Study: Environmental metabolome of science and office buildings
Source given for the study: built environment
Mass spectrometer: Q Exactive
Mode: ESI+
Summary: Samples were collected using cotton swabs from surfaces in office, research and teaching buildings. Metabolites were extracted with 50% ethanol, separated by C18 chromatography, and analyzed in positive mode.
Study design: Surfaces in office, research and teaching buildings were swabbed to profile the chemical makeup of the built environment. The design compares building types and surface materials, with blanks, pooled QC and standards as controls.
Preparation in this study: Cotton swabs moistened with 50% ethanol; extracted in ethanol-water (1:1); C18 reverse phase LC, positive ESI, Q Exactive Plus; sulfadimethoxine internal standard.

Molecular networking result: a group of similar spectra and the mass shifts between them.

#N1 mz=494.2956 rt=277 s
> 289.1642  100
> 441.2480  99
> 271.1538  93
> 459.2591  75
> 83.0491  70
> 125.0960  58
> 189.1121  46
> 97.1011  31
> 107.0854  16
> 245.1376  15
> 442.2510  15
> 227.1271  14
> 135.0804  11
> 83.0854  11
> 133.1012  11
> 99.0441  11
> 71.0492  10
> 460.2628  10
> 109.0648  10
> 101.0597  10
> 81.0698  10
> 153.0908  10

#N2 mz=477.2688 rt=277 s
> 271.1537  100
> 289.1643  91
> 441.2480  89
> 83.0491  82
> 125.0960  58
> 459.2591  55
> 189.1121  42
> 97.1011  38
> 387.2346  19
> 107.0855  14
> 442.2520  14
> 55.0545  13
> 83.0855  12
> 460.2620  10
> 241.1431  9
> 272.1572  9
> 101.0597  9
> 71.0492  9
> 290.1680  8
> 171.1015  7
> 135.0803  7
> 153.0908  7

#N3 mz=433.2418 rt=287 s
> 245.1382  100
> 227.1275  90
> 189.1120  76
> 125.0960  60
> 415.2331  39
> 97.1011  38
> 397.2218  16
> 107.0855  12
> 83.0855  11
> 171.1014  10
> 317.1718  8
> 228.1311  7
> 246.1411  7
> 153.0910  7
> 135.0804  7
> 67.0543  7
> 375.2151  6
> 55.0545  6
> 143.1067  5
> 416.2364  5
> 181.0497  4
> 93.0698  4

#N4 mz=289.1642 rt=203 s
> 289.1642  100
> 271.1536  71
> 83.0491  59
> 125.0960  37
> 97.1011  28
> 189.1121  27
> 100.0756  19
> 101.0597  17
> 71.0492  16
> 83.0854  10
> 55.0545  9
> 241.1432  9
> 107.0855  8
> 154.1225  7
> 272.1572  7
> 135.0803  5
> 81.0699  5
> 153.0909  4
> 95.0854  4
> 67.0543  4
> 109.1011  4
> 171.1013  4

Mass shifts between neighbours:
N2 vs N3: delta m/z 44.0270, +C2H4O
N3 vs N4: delta m/z 144.0775, +C7H12O3
N1 vs N2: delta m/z 17.0269, +H3N

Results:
N3: Ion formula probably C21H37O9+.
N2: Ion C23H41O10+, likely [M+H]+ of C23H40O10; structure open. Confidence 0.98.
N4: The ion is C14H25O6+.
N1: Ion C23H44NO10+, likely [M+NH4]+ of C23H40O10; structure open. Confidence 1.00.
